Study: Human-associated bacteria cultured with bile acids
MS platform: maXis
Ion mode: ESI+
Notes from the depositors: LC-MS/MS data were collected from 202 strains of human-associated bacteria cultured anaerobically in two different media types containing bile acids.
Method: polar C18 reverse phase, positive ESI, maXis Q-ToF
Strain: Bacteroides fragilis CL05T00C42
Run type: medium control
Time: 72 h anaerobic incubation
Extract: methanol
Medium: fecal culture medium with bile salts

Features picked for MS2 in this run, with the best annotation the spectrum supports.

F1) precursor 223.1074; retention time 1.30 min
84.0791 90
86.0969 157 C5H12N+
87.0445 100 C4H7O2+
102.0553 70 C4H8NO2+
103.0532 189 C8H7+
114.0537 72
120.0807 999 C8H10N+
121.0807 141
129.1001 91
130.0681 143
132.0421 123
147.0475 80
175.0834 82
180.1138 118
Best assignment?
Likely formula C11H14N2O3 ([M+H]+, ion C11H15N2O3+). Class: Carboxylic acids and derivatives.

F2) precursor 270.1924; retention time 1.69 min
84.0811 54 C5H10N+
85.0391 51 C3H5N2O+
86.0959 143 C5H12N+
98.0600 254 C5H8NO+
112.0870 51 C5H10N3+
115.0867 36
138.1301 142
141.1029 88 C7H13N2O+
166.1242 121
183.1498 505 C10H19N2O+ (loss of C2H5N3O)
184.1516 71
211.1442 999 C11H19N2O2+ (loss of CH5N3)
253.1664 36
270.1910 181 precursor
What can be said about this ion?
Likely formula C12H23N5O2 ([M+H]+, ion C12H24N5O2+). Class: Carboxylic acids and derivatives.
Ranked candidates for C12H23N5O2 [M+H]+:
- cyclo(L-Leu-Arg), CC(C)CC1NC(=O)C(CCCNC(=N)N)NC1=O, p=44%
- CCC(C)C1NC(=O)C(CCCNC(=N)N)NC1=O (in silico), p=7%
- other, p=49%

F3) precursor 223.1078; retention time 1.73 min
81.0465 57
86.0973 62 C5H12N+
103.0533 89 C8H7+
117.0589 57
119.0748 57
120.0808 999 C8H10N+
121.0894 76
121.9879 58
136.9337 102
144.0448 54 C9H6NO+ (loss of C2H9NO2)
166.0894 110
182.9132 60
198.1406 65
203.1503 91
Annotation?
Likely formula C11H14N2O3 ([M+H]+, ion C11H15N2O3+).
Ranked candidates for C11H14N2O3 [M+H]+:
- Glycyl-phenylalanine, NCC(=O)NC(Cc1ccccc1)C(=O)O, p=38%
- 2-(methylcarbamoylamino)-3-phenylpropanoic acid, CNC(=O)NC(Cc1ccccc1)C(=O)O, p=4%
- other, p=58%

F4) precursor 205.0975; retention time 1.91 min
91.0540 55 C7H7+
115.0543 133 C9H7+ (loss of C2H6N2O2)
117.0571 66
118.0651 910 C8H8N+ (*c1c[nH]c2ccccc12)
130.0649 100 C9H8N+ indolylmethyl (quinolinium)
132.0812 292 C9H10N+ (*Cc1c[nH]c2ccccc12)
142.0666 121
143.0732 225 C10H9N+•
144.0802 450 C10H10N+ (loss of CH3NO2)
146.0599 999 C9H8NO+ (loss of C2H5NO)
147.0623 59
159.0921 148 C10H11N2+ tryptophan immonium
170.0599 171 C11H8NO+ (loss of H2O + NH3)
188.0706 221 C11H10NO2+ (loss of NH3)
Identity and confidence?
Tryptophan, C11H12N2O2, [M+H]+, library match (level 2). SMILES NC(Cc1c[nH]c2ccccc12)C(=O)O

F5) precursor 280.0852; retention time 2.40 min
84.0443 267 C4H6NO+
84.0802 174 C5H10N+
86.0960 113 C5H12N+
110.0718 126
114.0380 165 C5H8NS+
116.0718 129
120.0817 117 C8H10N+
131.0176 100
142.0326 999 C6H8NOS+
143.0351 91
174.0591 80 C7H12NO2S+
202.0529 189 C8H12NO3S+ (loss of C2H6O3)
220.0615 71
234.0790 99 C9H16NO4S+ (loss of CH2O2)
What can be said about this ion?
Likely formula C10H17NO6S ([M+H]+, ion C10H18NO6S+). Class: Carboxylic acids and derivatives.
Ranked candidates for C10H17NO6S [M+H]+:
- COC(=O)CCC(NC(CS)C(=O)O)C(=O)OC (in silico), p=21%
- O=C(O)CCCC(NC(CCS)C(=O)O)C(=O)O, p=3%
- other, p=76%

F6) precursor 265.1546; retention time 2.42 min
84.0812 65 C5H10N+
94.0648 46 C6H8N+
103.0544 61 C8H7+
116.0710 151 C5H10NO2+
120.0806 999 C8H10N+
121.0823 58
122.0899 32
127.0867 32
129.1040 99
131.0492 47 C9H7O+
134.0953 40
146.0600 34
159.0956 32
166.0866 146 C9H12NO2+ (loss of C5H9NO)
What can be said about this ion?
Likely formula C14H20N2O3 ([M+H]+, ion C14H21N2O3+).

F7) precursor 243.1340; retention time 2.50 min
79.0540 132 C6H7+
82.0672 87
84.0449 999 C4H6NO+
86.0967 876 C5H12N+
93.0707 66 C7H9+
96.0436 67 C5H6NO+
103.0536 325 C8H7+
107.0492 125 C7H7O+
120.0809 121 C8H10N+
129.0668 200
130.0666 79
132.1019 249 C6H14NO2+
195.1501 181
197.1281 74 C10H17N2O2+ (loss of CH2O2)
What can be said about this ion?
Ion formula C11H19N2O4+; adduct and structure open. Class: Carboxylic acids and derivatives.

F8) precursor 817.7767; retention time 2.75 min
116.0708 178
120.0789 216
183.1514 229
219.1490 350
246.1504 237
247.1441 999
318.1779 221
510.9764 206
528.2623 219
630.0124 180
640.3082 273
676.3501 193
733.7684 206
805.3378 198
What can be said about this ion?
Unassigned.

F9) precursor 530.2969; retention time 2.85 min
86.0949 81
120.0812 185 C8H10N+
127.0868 288 C6H11N2O+
136.0754 47 C8H10NO+
155.0814 263 C7H11N2O2+
217.1347 47 C13H17N2O+
223.1106 59
229.1558 999 C11H21N2O3+
230.1606 106
245.1269 51
284.1409 91
302.1505 89 C16H20N3O3+
350.1550 52
399.2017 77 C21H27N4O4+
What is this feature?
Likely formula C27H39N5O6 ([M+H]+, ion C27H40N5O6+).
Ranked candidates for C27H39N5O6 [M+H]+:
- CCC(C)C(NC(=O)C1CCCN1C(=O)C(Cc1ccccc1)NC(=O)C1CCCN1C(=O)CN)C(=O)O, p=45%
- CC(C)CC(NC(=O)C1CCCN1C(=O)C(Cc1ccccc1)NC(=O)C1CCCN1C(=O)CN)C(=O)O, p=14%
- other, p=41%

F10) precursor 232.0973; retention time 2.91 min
79.0546 764 C6H7+
83.0350 180
84.0470 214
84.9598 318
91.0550 999 C7H7+
94.0769 166
103.0535 714 C8H7+
107.0504 519
128.0620 254 C10H8+•
131.0488 280 C9H7O+
131.0853 150 C10H11+
158.0974 325 C11H12N+ (loss of C2H2O3)
186.0897 819
232.0959 422 precursor
Annotation?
Ion formula C13H14NO3+; adduct and structure open.
Ranked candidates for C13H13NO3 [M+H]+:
- 3-(4-hydroxyphenyl)-2-pyrrol-1-ylpropanoic acid, O=C(O)C(Cc1ccc(O)cc1)n1cccc1, p=16%
- other, p=84%

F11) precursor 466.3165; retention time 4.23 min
76.0397 202 C2H6NO2+
158.0830 245
159.1170 160 C12H15+
199.1488 215 C15H19+
209.1328 276 C16H17+
213.1638 369 C16H21+
227.1436 563 C16H19O+
229.1579 160 C16H21O+
319.2423 675 C24H31+
320.2499 179
337.2539 836 C24H33O+
338.2558 219
412.2851 999 C26H38NO3+ (loss of 3 H2O)
413.2870 270
Which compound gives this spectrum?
Level 3: C26H43NO6 | [M+H]+ | glycocholic acid or isomer | CC(CCC(=O)NCC(=O)O)C1CCC2C3C(O)CC4CC(O)CCC4(C)C3CC(O)C12C

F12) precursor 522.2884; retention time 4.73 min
80.9503 131
148.0030 999
223.1491 93
261.0169 96
281.9287 118
282.8734 96
306.9056 96
396.2668 125
397.2757 316
398.2598 113 C24H39NaOS+•
486.2710 374
487.2640 167
504.2803 218
505.2850 194 C26H44NNaO5S+•
What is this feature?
Ion formula C26H45NNaO6S+; adduct and structure open.
Ranked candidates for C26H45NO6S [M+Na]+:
- Taurodeoxycholic acid, CC(CCC(=O)NCCS(=O)(=O)O)C1CCC2C3CCC4CC(O)CCC4(C)C3CC(O)C12C, p=14%
- Taurochenodeoxycholic acid, CC(CCC(=O)NCCS(=O)(=O)O)C1CCC2C3C(O)CC4CC(O)CCC4(C)C3CCC12C, p=4%
- other, p=82%

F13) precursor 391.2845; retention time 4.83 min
95.0849 128 C7H11+
105.0701 169 C8H9+
107.0844 175
133.1012 243 C10H13+
145.1019 233 C11H13+
147.1154 106
159.1172 186 C12H15+
161.1334 209 C12H17+
199.1497 135
213.1626 388 C16H21+
259.1677 129 C17H23O2+
337.2573 147
355.2623 999 C24H35O2+ (loss of 2 H2O)
356.2664 318
Annotation?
Neutral formula C24H40O5 ([M+H-H2O]+); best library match cholic acid, SMILES CC(CCC(=O)O)C1CCC2C3C(O)CC4CC(O)CCC4(C)C3CC(O)C12C. The isomer CC(CCC(=O)O)C1CCC2(O)C3C(O)CC4CC(O)CCC4(C)C3CCC12C fits about as well.

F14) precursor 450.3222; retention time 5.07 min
109.1009 183 C8H13+
133.0991 162
135.1172 226 C10H15+
161.1266 199
185.1311 162
203.1791 161 C15H23+
211.1467 225
215.1809 336
229.1584 235 C16H21O+
321.2592 382 C24H33+
332.2172 141
339.2665 570 C24H35O+
414.3022 999 C26H40NO3+ (loss of 2 H2O)
415.2973 172
Best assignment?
Level 3: C26H43NO5 | [M+H]+ | glycodeoxycholic acid or isomer | CC(CCC(=O)NCC(=O)O)C1CCC2C3CCC4CC(O)CCC4(C)C3CC(O)C12C

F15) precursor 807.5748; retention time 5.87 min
357.2793 54 C24H37O2+
415.2823 999
416.2854 247
417.2882 45
433.2930 160
434.2963 48
Which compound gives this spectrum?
Ion formula C48H80NaO8+; adduct and structure open.

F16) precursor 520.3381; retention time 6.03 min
86.0951 68
95.0884 64
104.1079 279 C5H14NO+
184.0748 999 C12H10NO+
318.8629 67
414.2329 68
431.2508 420
449.2571 361
450.2623 319 C21H41NO7P+ (loss of C5H10)
450.3235 109
467.2734 193
468.2694 145
473.2311 70
477.2526 142
What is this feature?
[M+H]+ of LPC 18:2, C26H50NO7P (rule-based lipid annotation). The chain is known only by its carbons and double bonds.

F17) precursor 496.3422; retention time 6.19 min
86.1018 98
90.9756 337
104.1078 677 C5H14NO+
158.9658 215
184.0742 999 C5H15NO4P+
226.9478 227
233.0812 153
247.0939 98 C7H20O7P+
249.1267 124
258.1317 98
437.2603 249
440.2114 120
447.2202 110
496.3455 191 precursor
What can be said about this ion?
Fragments are those of a lysophosphatidylcholine. Mass fits LPC 16:0, C24H50NO7P, as [M+H]+. The spectrum gives chain length, not branching or attachment site.

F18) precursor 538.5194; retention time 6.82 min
90.9759 45
200.9525 382
252.2694 96 C17H34N+
264.2385 32
264.2690 999 C18H34N+
265.2714 200
266.2751 31
282.2802 157 C18H36NO+
283.2754 65
284.2955 52 C18H38NO+
311.2902 94
400.8169 32
536.6011 45
Which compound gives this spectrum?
Lipid: Cer 18:1;O2/16:0 (C34H67NO3, [M+H]+). Double-bond positions are not determined.

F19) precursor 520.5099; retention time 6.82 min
82.0664 172
171.0666 135
184.8899 444
252.2641 151
252.8694 172
264.2705 999
265.2724 425
282.2787 519 C18H36NO+
317.2192 145
366.0784 140
409.1213 154
457.1080 159
487.3433 148
517.3776 199
Which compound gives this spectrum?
Cer 18:1;O2/16:0, C34H67NO3, [M+H-H2O]+; ceramide by its class-specific fragments.

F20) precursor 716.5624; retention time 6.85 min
174.9550 172
184.0749 999 C12H10NO+
200.9499 104
226.9550 125
252.2711 135
264.2704 706
265.2685 142
310.8445 94
378.9153 79
518.4963 111
536.4971 189
575.5067 81 C37H67O4+
577.5269 74
578.5254 75 C33H73NO4P+
What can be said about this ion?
ether phosphatidylcholine; PC O-32:2; C40H78NO7P; [M+H]+.
